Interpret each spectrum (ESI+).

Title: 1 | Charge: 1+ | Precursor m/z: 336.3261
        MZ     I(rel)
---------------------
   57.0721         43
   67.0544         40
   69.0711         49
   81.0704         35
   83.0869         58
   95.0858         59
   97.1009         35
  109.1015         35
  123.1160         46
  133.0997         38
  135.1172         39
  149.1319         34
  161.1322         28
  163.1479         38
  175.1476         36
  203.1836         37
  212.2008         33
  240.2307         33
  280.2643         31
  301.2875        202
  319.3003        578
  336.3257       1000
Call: Composition C22H42NO+; not identified further. RT 3.9 min.
Assigned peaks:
67.0544 C5H7+
81.0704 C6H9+
95.0858 C7H11+
97.1009 C7H13+
109.1015 C8H13+
123.1160 C9H15+
135.1172 C10H15+
149.1319 C11H17+
161.1322 C12H17+
163.1479 C12H19+
175.1476 C13H19+
212.2008 C13H26NO+
240.2307 C15H30NO+ loss of C7H12
280.2643 C18H34NO+ loss of C4H8
301.2875 C22H37+ loss of H2O + NH3
319.3003 C22H39O+ loss of NH3
336.3257 C22H42NO+ (precursor)

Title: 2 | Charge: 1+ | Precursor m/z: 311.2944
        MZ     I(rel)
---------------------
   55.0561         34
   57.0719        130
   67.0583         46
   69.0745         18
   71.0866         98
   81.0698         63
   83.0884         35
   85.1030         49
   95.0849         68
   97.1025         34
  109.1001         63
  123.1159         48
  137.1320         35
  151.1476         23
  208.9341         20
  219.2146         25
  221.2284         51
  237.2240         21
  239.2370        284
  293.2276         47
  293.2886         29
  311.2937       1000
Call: Composition C20H39O2+; not identified further. RT 3.9 min.
Assigned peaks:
81.0698 C6H9+
95.0849 C7H11+
109.1001 C8H13+
123.1159 C9H15+
137.1320 C10H17+
151.1476 C11H19+
239.2370 C16H31O+ loss of C4H8O
311.2937 C20H39O2+ (precursor)
Chance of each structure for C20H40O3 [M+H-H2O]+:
0.07 3-hydroxybutyl hexadecanoate, CCCCCCCCCCCCCCCC(=O)OCCC(C)O
0.05 2-hydroxybutyl hexadecanoate, CCCCCCCCCCCCCCCC(=O)OCC(O)CC
0.88 other

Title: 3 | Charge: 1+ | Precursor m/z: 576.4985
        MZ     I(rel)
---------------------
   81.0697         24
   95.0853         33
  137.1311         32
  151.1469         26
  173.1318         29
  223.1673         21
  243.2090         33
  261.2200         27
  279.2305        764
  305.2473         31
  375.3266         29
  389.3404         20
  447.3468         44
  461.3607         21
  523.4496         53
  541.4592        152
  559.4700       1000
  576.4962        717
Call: Likely formula C36H62O4 ([M+NH4]+, ion C36H66NO4+). RT 4.0 min.
Assigned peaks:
279.2305 C18H31O2+
447.3468 C28H47O4+
523.4496 C36H59O2+ loss of 2 H2O + NH3
541.4592 C36H61O3+ loss of H2O + NH3
559.4700 C36H63O4+ loss of NH3
576.4962 C36H66NO4+ (precursor)

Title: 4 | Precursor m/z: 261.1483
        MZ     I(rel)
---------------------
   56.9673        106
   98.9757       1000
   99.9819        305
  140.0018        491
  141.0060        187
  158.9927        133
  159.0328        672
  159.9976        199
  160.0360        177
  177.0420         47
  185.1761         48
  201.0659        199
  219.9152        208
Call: Not annotated. RT 4.0 min.

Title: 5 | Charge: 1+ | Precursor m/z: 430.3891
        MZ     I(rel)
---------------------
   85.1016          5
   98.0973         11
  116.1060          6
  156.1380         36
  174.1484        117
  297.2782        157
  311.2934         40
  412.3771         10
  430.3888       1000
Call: Likely formula C25H51NO4 ([M+H]+, ion C25H52NO4+). RT 4.1 min.
Assigned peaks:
98.0973 C6H12N+
156.1380 C9H18NO+
174.1484 C9H20NO2+
297.2782 C19H37O2+
311.2934 C20H39O2+
412.3771 C25H50NO3+ loss of H2O
430.3888 C25H52NO4+ (precursor)
Chance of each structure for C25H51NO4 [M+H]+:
0.13 CCCCCCCCCCCCCCCC(=O)OC(C)CN(CC(C)O)CC(C)O (in silico)
0.87 other

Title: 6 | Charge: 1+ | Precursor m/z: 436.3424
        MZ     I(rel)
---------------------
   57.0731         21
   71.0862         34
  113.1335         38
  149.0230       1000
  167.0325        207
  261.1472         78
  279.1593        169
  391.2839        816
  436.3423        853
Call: Likely formula C26H42O4 ([M+NH4]+, ion C26H46NO4+). RT 4.1 min.
Assigned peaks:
149.0230 C8H5O3+
167.0325 C8H7O4+
279.1593 C16H23O4+
391.2839 C24H39O4+ loss of C2H7N
436.3423 C26H46NO4+ (precursor)

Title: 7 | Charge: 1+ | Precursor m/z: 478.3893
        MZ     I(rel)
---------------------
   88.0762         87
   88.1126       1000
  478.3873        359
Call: Composition C29H52NO4+; not identified further. RT 4.1 min.
Assigned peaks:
88.0762 C4H10NO+
88.1126 C5H14N+
478.3873 C29H52NO4+ (precursor)

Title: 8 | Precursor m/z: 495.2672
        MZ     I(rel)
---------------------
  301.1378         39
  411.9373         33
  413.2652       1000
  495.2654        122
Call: No confident match or formula. RT 4.1 min.

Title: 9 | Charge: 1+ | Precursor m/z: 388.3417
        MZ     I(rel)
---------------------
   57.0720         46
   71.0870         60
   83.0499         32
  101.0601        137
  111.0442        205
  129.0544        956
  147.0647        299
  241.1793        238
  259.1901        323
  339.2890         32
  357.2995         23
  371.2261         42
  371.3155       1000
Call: Composition C22H46NO4+; not identified further. Class: Fatty Acyls. RT 4.2 min.
Assigned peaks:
101.0601 C5H9O2+
111.0442 C6H7O2+
129.0544 C6H9O3+
147.0647 C6H11O4+
259.1901 C14H27O4+
371.3155 C22H43O4+ loss of NH3

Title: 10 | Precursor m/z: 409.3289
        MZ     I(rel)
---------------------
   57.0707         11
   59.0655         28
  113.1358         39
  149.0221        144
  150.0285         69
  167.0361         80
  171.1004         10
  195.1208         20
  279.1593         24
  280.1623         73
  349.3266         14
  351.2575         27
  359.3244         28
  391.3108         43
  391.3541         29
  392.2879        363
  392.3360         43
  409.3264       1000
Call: Unassigned. RT 4.2 min.

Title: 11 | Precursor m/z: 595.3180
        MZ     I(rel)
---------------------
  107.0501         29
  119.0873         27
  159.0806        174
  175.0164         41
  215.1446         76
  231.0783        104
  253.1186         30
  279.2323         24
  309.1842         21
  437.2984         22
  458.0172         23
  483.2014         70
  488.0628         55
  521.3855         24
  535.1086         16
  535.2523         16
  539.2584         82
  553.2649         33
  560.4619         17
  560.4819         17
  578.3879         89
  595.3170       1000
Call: Unknown. RT 4.3 min.

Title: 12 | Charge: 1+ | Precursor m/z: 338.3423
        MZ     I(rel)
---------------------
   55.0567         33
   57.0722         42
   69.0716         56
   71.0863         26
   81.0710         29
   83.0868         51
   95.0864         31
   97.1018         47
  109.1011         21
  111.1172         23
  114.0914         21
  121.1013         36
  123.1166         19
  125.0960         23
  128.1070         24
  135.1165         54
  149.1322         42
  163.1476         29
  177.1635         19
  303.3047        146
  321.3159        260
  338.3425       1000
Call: Composition C22H44NO+; not identified further. RT 4.5 min.
Assigned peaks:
71.0863 C5H11+
95.0864 C7H11+
97.1018 C7H13+
109.1011 C8H13+
111.1172 C8H15+
114.0914 C6H12NO+
121.1013 C9H13+
123.1166 C9H15+
125.0960 C8H13O+
128.1070 C7H14NO+
135.1165 C10H15+
149.1322 C11H17+
163.1476 C12H19+
177.1635 C13H21+
303.3047 C22H39+ loss of H2O + NH3
321.3159 C22H41O+ loss of NH3
338.3425 C22H44NO+ (precursor)

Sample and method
Preparation in this study: Serum lipid extraction.
Run type: pooled QC
Method: LC-QTOF positive mode
Data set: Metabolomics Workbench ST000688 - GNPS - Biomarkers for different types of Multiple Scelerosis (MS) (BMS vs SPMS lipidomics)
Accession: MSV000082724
